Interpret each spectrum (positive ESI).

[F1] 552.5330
+++ [above 20% of base peak]: 264.2695 [C18H34N+],534.5286 [C35H68NO2+]
++ [5-20%]: 252.2690 [C17H34N+],282.2810 [C18H36NO+],516.5187 [C35H66NO+]
Annotation?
ceramide; Cer 18:1;O2/17:0; C35H69NO3; [M+H]+. Double-bond positions are not determined. RT 7.0 min.

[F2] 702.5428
+++ [above 20% of base peak]: 313.2747 [C19H37O3+],339.2901 [C21H39O3+],364.2621 [C18H39NO4P+],390.2779 [C20H41NO4P+],561.5248 [C37H69O3+],702.5421 [precursor]
++ [5-20%]: 266.2851 [C18H36N+],279.2695 [C19H35O+],462.2992 [C23H45NO6P+],684.5332 [C39H75NO6P+]
Best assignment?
Ion formula C39H77NO7P+; adduct and structure open. RT 7.0 min.

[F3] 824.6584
+++ [above 20% of base peak]: 626.5872 [C42H76NO2+],644.5975 [C42H78NO3+],806.6496 [C48H88NO8+]
++ [5-20%]: 184.0733 [C9H12O4+•],264.2685 [C18H34N+],614.5900 [C41H76NO2+],662.6063 [C42H80NO4+]
What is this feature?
Ion C48H90NO9+, likely [M+H]+ of C48H89NO9; structure open. Class: Sphingolipids. RT 7.2 min.

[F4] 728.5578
+++ [above 20% of base peak]: 339.2903 [C21H39O3+],390.2772 [C20H41NO4P+],462.2992 [C23H45NO6P+],587.5395 [C39H71O3+],728.5587 [precursor]
++ [5-20%]: 265.2545 [C18H33O+],292.3018 [C20H38N+],305.2859 [C21H37O+],464.3155 [C23H47NO6P+],710.5499 [C41H77NO6P+]
Identity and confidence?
Ion C41H79NO7P+, likely [M+H]+ of C41H78NO7P; structure open. Class: Glycerophospholipids. RT 7.3 min.

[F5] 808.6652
+++ [above 20% of base peak]: 628.6022,790.6538 [C48H88NO7+],808.6641 [precursor]
++ [5-20%]: 262.2534 [C18H32N+],264.2692 [C18H34N+],610.5919,646.6126 [C42H80NO3+]
Annotation?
Ion C48H90NO8+, likely [M+H]+ of C48H89NO8; structure open. RT 7.5 min.

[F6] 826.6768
+++ [above 20% of base peak]: 628.6034 [C42H78NO2+],646.6141 [C42H80NO3+],808.6663 [C48H90NO8+],826.6777 [precursor]
++ [5-20%]: 264.2693 [C18H34N+],616.6045 [C41H78NO2+],664.6233 [C42H82NO4+]
+ [below 5%]: 630.6194 [C42H80NO2+]
Best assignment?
Ion C48H92NO9+, likely [M+H]+ of C48H91NO9; structure open. RT 7.7 min.

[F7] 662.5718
+++ [above 20% of base peak]: 287.2394 [C20H31O+],341.3068 [C21H41O3+],361.2761 [C23H37O3+],627.5357 [C41H71O4+],645.5461 [C41H73O5+],662.5709 [precursor]
++ [5-20%]: 203.1811 [C15H23+],269.2283 [C20H29+]
Annotation?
diacylglycerol; DG 18:0_20:4; C41H72O5; [M+NH4]+. RT 8.0 min.

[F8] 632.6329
+++ [above 20% of base peak]: 614.6235 [C42H80NO+],632.6324 [precursor]
++ [5-20%]: 264.2686 [C18H34N+],266.2832
+ [below 5%]: 268.3004 [C18H38N+],284.2956 [C18H38NO+],286.3127 [C18H40NO+],366.3765 [C24H48NO+],614.5665
Annotation?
Ion formula C42H82NO2+; adduct and structure open. RT 8.6 min.
Structure candidates for C42H81NO2 [M+H]+, most likely first: N-[(E,2S,3R)-3-hydroxyoctadec-4-en-2-yl]tetracos-15-enamide, CCCCCCCCC=CCCCCCCCCCCCCCC(=O)NC(C)C(O)C=CCCCCCCCCCCCCC (0.30); CCCCCCCCC=CCCCCCCCCCCCCCC(=O)NCCC(O)C=CCCCCCCCCCCCCC (in silico) (0.03); N-[(E,2R)-1-hydroxyoctadec-4-en-2-yl]tetracos-15-enamide, CCCCCCCCC=CCCCCCCCCCCCCCC(=O)NC(CO)CC=CCCCCCCCCCCCCC (0.03); none of these (0.64)

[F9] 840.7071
+++ [above 20% of base peak]: 575.5035 [C37H67O4+],840.7044 [precursor]
++ [5-20%]: 543.4394 [C35H59O4+],567.4407 [C37H59O4+],573.4854,823.6766
+ [below 5%]: 231.1750 [C16H23O+],495.4413 [C31H59O4+],541.4257 [C35H57O4+],569.4571 [C37H61O4+]
Best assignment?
Lipid: TG 50:6 (C53H90O6, [M+NH4]+). Sum composition; the individual chains are not resolved. RT 9.7 min.

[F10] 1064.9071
+++ [above 20% of base peak]: 1046.8947 [C64H120NO9+],1064.9066 [precursor]
++ [5-20%]: 602.5868 [C40H76NO2+],620.5968 [C40H78NO3+]
+ [below 5%]: 264.2689 [C18H34N+],630.6176 [C42H80NO2+]
What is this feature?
Ion C64H122NO10+, likely [M+H]+ of C64H121NO10; structure open. RT 9.8 min.
Structure candidates for C64H121NO10 [M+H]+, most likely first: CCCCCCC=CCCCCCCCCCC(=O)OC1C(OCC(NC(=O)C(O)CCCCCCCCCCCCCCCCCCCC)C(O)C=CCCCCCCCCCCCCC)OC(CO)C(O)C1O (0.29); none of these (0.71)

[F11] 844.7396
+++ [above 20% of base peak]: 545.4586 [C35H61O4+],547.4734 [C35H63O4+],549.4894 [C35H65O4+],571.4732 [C37H63O4+],573.4883 [C37H65O4+],575.5043 [C37H67O4+],599.5048 [C39H67O4+],827.7145 [C53H95O6+],844.7338 [precursor]
++ [5-20%]: 601.5217 [C39H69O4+]
Which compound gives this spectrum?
Lipid: TG 50:4 (C53H94O6, [M+NH4]+). RT 10.0 min.

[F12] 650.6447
+++ [above 20% of base peak]: 264.2692 [C18H34N+],632.6323 [C42H82NO2+],650.6387
++ [5-20%]: 282.2776,614.6290 [C42H80NO+]
What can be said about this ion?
Fragments are those of a ceramide. Mass fits Cer 18:1;O2/24:0, C42H83NO3, as [M+H]+. Double-bond positions are not determined. RT 10.1 min.

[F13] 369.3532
+++ [above 20% of base peak]: 369.3522 [precursor]
++ [5-20%]: 147.1172 [C11H15+],161.1326 [C12H17+]
+ [below 5%]: 88.1135,95.0865 [C7H11+],135.1172 [C10H15+],149.1324 [C11H17+],175.1501,215.1797 [C16H23+],243.2122 [C18H27+]
What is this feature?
Ion formula C27H45+; adduct and structure open. RT 15.5 min.
Structure candidates, most likely first: 5-beta-cholestan-3-beta,6-beta-diol, CC(C)CCCC(C)C1CCC2C3CC(O)C4CC(O)CCC4(C)C3CCC12C as [M+H-2H2O]+ (0.07); Cholesterol, CC(C)CCCC(C)C1CCC2C3CC=C4CC(O)CCC4(C)C3CCC12C as [M+H-H2O]+ (0.03); none of these (0.90)

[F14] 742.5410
+++ [above 20% of base peak]: 627.5340,725.5104 [C41H74O8P+],742.5432 [precursor]
++ [5-20%]: 287.2396 [C20H31O+],341.3057 [C21H41O3+],421.2734 [C21H42O6P+],601.5190 [C39H69O4+]
Annotation?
Ion formula C41H77NO8P+; adduct and structure open. RT 15.7 min.

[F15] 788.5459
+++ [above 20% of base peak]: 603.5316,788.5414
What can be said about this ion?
phosphatidylserine; PS 36:2; C42H78NO10P; [M+H]+. RT 17.9 min.

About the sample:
Species: Mus musculus
Sample metadata: material: sciatic nerve; genotype: db/m; enos background: +/+; health: control
Dataset: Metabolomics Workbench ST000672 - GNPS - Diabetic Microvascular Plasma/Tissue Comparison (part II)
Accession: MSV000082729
